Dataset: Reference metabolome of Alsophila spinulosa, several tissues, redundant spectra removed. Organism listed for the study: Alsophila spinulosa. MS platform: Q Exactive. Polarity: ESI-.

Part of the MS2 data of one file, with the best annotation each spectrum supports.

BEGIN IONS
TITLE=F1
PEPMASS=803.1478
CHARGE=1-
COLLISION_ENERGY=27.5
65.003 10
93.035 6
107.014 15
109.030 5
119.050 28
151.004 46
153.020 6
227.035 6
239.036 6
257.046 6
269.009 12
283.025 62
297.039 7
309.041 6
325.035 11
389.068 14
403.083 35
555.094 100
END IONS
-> Assigned ions: 555.094 C30H19O11-, 403.083 C23H15O7-. C39H31O19-; most likely C39H32O19 as [M-H]-. No structure assigned. Likely class: Flavonoids. Estimated probability 0.98.

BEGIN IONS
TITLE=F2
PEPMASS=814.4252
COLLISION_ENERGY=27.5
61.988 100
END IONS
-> No confident match or formula.

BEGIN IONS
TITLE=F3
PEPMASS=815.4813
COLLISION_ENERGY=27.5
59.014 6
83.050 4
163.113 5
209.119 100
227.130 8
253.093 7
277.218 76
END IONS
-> No confident match or formula.

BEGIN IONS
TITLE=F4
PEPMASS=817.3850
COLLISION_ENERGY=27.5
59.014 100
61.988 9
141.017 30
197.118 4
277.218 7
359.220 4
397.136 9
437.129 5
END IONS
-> Not annotated.

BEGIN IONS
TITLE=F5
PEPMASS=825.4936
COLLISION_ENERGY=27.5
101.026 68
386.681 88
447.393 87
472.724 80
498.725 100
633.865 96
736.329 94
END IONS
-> Unassigned.

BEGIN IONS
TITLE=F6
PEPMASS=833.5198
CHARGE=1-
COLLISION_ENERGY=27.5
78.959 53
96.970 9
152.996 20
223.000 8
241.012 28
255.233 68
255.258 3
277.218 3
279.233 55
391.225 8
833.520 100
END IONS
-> Fragments: 279.233 C18H31O2-, 255.233 C16H31O2-, 78.959 O3P-. PI 16:0_18:2, C43H79O13P, [M-H]-; phosphatidylinositol by its class-specific fragments.

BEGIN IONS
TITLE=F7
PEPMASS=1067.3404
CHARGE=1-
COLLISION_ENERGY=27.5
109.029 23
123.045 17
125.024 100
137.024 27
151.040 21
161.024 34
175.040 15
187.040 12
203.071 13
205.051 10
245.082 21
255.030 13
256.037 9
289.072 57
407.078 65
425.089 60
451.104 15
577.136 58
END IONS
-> Fragments: 425.089 C22H17O9-, 407.078 C22H15O8-, 289.072 C15H13O6-, 161.024 C9H5O3-, 137.024 C7H5O3-, 125.024 C6H5O3-. Ion formula C52H59O24-; adduct and structure open. Estimated probability 0.91.
